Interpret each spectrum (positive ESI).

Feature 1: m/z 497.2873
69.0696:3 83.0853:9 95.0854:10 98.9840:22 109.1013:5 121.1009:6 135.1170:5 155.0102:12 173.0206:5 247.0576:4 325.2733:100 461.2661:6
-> C23H46O9P+; most likely C23H45O9P as [M+H]+. No structure assigned. Class: Glycerophospholipids. RT 12.2 min.
Peaks:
  461.2661 C23H42O7P+ (loss of 2 H2O)
  325.2733 C20H37O3+
  173.0206 C3H10O6P+
  155.0102 C3H8O5P+
  109.1013 C8H13+
  98.9840 H4O4P+
  95.0854 C7H11+
  83.0853 C6H11+

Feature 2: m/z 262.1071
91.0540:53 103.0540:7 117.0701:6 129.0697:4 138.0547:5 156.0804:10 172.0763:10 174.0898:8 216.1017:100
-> C14H16NO4+; most likely C14H15NO4 as [M+H]+. No structure assigned. RT 6.7 min.
Peaks:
  216.1017 C13H14NO2+ (loss of CH2O2)
  172.0763 C11H10NO+ (loss of C3H6O3)
  156.0804 C11H10N+
  138.0547 C7H8NO2+
  129.0697 C10H9+
  117.0701 C9H9+
  103.0540 C8H7+
  91.0540 C7H7+

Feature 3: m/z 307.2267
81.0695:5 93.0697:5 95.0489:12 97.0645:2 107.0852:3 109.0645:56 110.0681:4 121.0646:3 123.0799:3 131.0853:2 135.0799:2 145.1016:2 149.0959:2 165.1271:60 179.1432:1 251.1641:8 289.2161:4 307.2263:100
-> Composition C19H31O3+; not identified further. RT 12.5 min.
Peaks:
  307.2263 C19H31O3+ precursor
  289.2161 C19H29O2+ (loss of H2O)
  251.1641 C15H23O3+ (loss of C4H8)
  165.1271 C11H17O+
  123.0799 C8H11O+
  121.0646 C8H9O+
  109.0645 C7H9O+
  107.0852 C8H11+
  95.0489 C6H7O+
  93.0697 C7H9+
  81.0695 C6H9+

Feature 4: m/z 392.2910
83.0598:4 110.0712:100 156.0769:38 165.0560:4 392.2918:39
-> C22H38N3O3+; most likely C22H37N3O3 as [M+H]+. No structure assigned. RT 11.9 min.
Peaks:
  392.2918 C22H38N3O3+ precursor
  156.0769 C6H10N3O2+
  110.0712 C5H8N3+
  83.0598 C4H7N2+

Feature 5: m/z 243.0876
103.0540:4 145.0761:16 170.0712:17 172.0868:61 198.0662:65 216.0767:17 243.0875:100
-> [M+H]+, C12H10N4O2, Cc1cc2nc3[nH]c(=O)[nH]c(=O)c3nc2cc1C, lumichrome [level 2]. RT 6.3 min.
Peaks:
  243.0875 C12H11N4O2+ precursor
  216.0767 C11H10N3O2+ (loss of HCN)
  198.0662 C11H8N3O+ (loss of CH3NO)
  172.0868 C10H10N3+ (loss of C2HNO2)
  170.0712 C10H8N3+ (loss of C2H3NO2)
  145.0761 C9H9N2+ (loss of C3H2N2O2)
  103.0540 C8H7+

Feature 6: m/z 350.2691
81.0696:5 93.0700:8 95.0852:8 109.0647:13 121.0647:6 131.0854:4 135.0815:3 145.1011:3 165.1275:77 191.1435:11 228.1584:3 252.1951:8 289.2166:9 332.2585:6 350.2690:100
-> Composition C21H36NO3+; not identified further. RT 12.6 min.
Peaks:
  350.2690 C21H36NO3+ precursor
  332.2585 C21H34NO2+ (loss of H2O)
  289.2166 C19H29O2+ (loss of C2H7NO)
  252.1951 C15H26NO2+ (loss of C6H10O)
  228.1584 C12H22NO3+
  191.1435 C13H19O+
  165.1275 C11H17O+
  145.1011 C11H13+
  131.0854 C10H11+
  121.0647 C8H9O+
  109.0647 C7H9O+
  95.0852 C7H11+
  93.0700 C7H9+
  81.0696 C6H9+

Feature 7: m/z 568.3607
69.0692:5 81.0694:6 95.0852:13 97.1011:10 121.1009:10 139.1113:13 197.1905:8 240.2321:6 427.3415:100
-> Composition C27H55NO9P+; not identified further. Class: Glycerophospholipids. RT 12.3 min.
Peaks:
  427.3415 C25H47O5+
  240.2321 C15H30NO+
  197.1905 C13H25O+
  139.1113 C9H15O+
  97.1011 C7H13+
  95.0852 C7H11+
  81.0694 C6H9+
  69.0692 C5H9+

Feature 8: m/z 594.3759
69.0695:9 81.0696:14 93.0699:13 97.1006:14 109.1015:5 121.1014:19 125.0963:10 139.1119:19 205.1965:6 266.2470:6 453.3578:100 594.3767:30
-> Composition C29H57NO9P+; not identified further. Class: Glycerophospholipids. RT 12.6 min.
Peaks:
  594.3767 C29H57NO9P+ precursor
  453.3578 C27H49O5+
  266.2470 C17H32NO+
  139.1119 C9H15O+
  125.0963 C8H13O+
  109.1015 C8H13+
  97.1006 C7H13+
  93.0699 C7H9+
  81.0696 C6H9+
  69.0695 C5H9+

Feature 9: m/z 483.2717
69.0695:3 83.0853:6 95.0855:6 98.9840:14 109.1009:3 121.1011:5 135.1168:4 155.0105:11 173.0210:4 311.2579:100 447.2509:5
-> C22H44O9P+; most likely C22H43O9P as [M+H]+. No structure assigned. Class: Glycerophospholipids. RT 11.6 min.
Peaks:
  447.2509 C22H40O7P+ (loss of 2 H2O)
  311.2579 C19H35O3+
  155.0105 C3H8O5P+
  98.9840 H4O4P+
  95.0855 C7H11+
  83.0853 C6H11+

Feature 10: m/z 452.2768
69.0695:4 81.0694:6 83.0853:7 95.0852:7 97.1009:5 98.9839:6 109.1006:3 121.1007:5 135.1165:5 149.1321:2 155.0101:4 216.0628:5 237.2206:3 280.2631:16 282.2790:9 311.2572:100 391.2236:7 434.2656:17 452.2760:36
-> lysophosphatidylethanolamine; LPE 16:1; C21H42NO7P; [M+H]+. RT 11.8 min.
Peaks:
  452.2760 C21H43NO7P+ precursor
  434.2656 C21H41NO6P+ (loss of H2O)
  391.2236 C19H36O6P+ (loss of C2H7NO)
  311.2572 C19H35O3+
  282.2790 C18H36NO+
  280.2631 C18H34NO+
  216.0628 C5H15NO6P+
  155.0101 C3H8O5P+
  98.9839 H4O4P+
  97.1009 C7H13+
  95.0852 C7H11+
  83.0853 C6H11+
  81.0694 C6H9+

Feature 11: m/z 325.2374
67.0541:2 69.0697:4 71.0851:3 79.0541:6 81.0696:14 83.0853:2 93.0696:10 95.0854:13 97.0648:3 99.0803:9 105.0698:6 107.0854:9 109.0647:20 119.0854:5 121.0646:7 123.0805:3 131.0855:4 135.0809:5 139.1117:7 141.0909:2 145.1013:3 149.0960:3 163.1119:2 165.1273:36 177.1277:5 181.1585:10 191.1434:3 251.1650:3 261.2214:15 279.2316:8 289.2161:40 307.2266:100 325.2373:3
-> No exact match. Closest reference: FA 18:2;O ([M+H]+ 297.2424), shifted by +27.9949 (+CO). 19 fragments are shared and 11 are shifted. Formula C19H32O4, [M+H]+. The link is tentative. RT 12.4 min.
Peaks:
  325.2373 C19H33O4+ precursor
  307.2266 C19H31O3+ (loss of H2O)
  289.2161 C19H29O2+ (loss of 2 H2O)
  279.2316 C18H31O2+ (loss of CH2O2)
  261.2214 C18H29O+ (loss of CH2O2 + H2O)
  251.1650 C15H23O3+ (loss of C4H10O)
  191.1434 C13H19O+
  181.1585 C12H21O+
  177.1277 C12H17O+
  165.1273 C11H17O+
  163.1119 C11H15O+
  149.0960 C10H13O+
  145.1013 C11H13+
  141.0909 C8H13O2+
  139.1117 C9H15O+
  135.0809 C9H11O+
  131.0855 C10H11+
  123.0805 C8H11O+
  121.0646 C8H9O+
  119.0854 C9H11+
  109.0647 C7H9O+
  107.0854 C8H11+
  105.0698 C8H9+
  99.0803 C6H11O+
  95.0854 C7H11+
  93.0696 C7H9+
  83.0853 C6H11+
  81.0696 C6H9+
  79.0541 C6H7+

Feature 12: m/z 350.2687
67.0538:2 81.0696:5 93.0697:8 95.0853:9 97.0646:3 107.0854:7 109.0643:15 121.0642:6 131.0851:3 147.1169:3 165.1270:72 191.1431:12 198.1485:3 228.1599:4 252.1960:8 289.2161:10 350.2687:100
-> Composition C21H36NO3+; not identified further. RT 10.9 min.
Peaks:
  350.2687 C21H36NO3+ precursor
  289.2161 C19H29O2+ (loss of C2H7NO)
  252.1960 C15H26NO2+ (loss of C6H10O)
  228.1599 C12H22NO3+
  198.1485 C11H20NO2+
  191.1431 C13H19O+
  165.1270 C11H17O+
  147.1169 C11H15+
  131.0851 C10H11+
  121.0642 C8H9O+
  109.0643 C7H9O+
  107.0854 C8H11+
  95.0853 C7H11+
  93.0697 C7H9+
  81.0696 C6H9+

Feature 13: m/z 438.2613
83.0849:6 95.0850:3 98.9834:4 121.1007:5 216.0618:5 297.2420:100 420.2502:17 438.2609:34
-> Lipid: LPE 15:1 (C20H40NO7P, [M+H]+). RT 11.3 min.
Peaks:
  438.2609 C20H41NO7P+ precursor
  420.2502 C20H39NO6P+ (loss of H2O)
  297.2420 C18H33O3+
  216.0618 C5H15NO6P+
  98.9834 H4O4P+
  83.0849 C6H11+

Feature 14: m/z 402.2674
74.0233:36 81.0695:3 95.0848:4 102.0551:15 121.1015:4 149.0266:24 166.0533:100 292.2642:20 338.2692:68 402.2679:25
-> C21H40NO4S+; most likely C21H39NO4S as [M+H]+. No structure assigned. Class: Carboxylic acids and derivatives. RT 12.6 min.
Peaks:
  402.2679 C21H40NO4S+ precursor
  338.2692 C20H36NO3+ (loss of CH4OS)
  292.2642 C19H34NO+
  166.0533 C5H12NO3S+
  149.0266 C5H9O3S+
  102.0551 C4H8NO2+
  95.0848 C7H11+
  74.0233 C2H4NO2+

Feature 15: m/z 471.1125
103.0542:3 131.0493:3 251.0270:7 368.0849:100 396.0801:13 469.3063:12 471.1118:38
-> Unknown. RT 11.2 min.

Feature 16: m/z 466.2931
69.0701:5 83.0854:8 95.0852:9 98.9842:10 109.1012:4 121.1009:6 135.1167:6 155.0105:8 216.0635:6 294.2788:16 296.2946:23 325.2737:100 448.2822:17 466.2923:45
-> Level 3: LPE 17:1 | C22H44NO7P | [M+H]+. RT 12.5 min.
Peaks:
  466.2923 C22H45NO7P+ precursor
  448.2822 C22H43NO6P+ (loss of H2O)
  325.2737 C20H37O3+
  296.2946 C19H38NO+
  294.2788 C19H36NO+
  216.0635 C5H15NO6P+
  155.0105 C3H8O5P+
  109.1012 C8H13+
  98.9842 H4O4P+
  95.0852 C7H11+
  83.0854 C6H11+
  69.0701 C5H9+

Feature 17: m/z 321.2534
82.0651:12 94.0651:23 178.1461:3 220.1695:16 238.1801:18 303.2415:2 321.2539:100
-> Ion formula probably C19H33N2O2+. RT 9.9 min.
Peaks:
  321.2539 C19H33N2O2+ precursor
  303.2415 C19H31N2O+ (loss of H2O)
  238.1801 C14H24NO2+ (loss of C5H9N)
  220.1695 C14H22NO+
  178.1461 C11H18N2+•
  94.0651 C6H8N+
  82.0651 C5H8N+

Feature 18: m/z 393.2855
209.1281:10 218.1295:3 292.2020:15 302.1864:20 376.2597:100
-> Composition C21H37N4O3+; not identified further. Class: Benzene and substituted derivatives. RT 10.6 min.
Peaks:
  376.2597 C21H34N3O3+ (loss of NH3)
  302.1864 C19H26O3+•
  292.2020 C16H26N3O2+
  209.1281 C11H17N2O2+

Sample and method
Source: Alteromonas
Mass spectrometer: impact II
Preparation in this study: Cultures on agar or in broth extracted with 2:2:1 MeOH:EtOAc:H2O, wet or lyophilized; LC-MS/MS on a Bruker impact II QTOF.
Extract: Lyophilized
Strain: Cnat-3-28
Medium: agar
Study: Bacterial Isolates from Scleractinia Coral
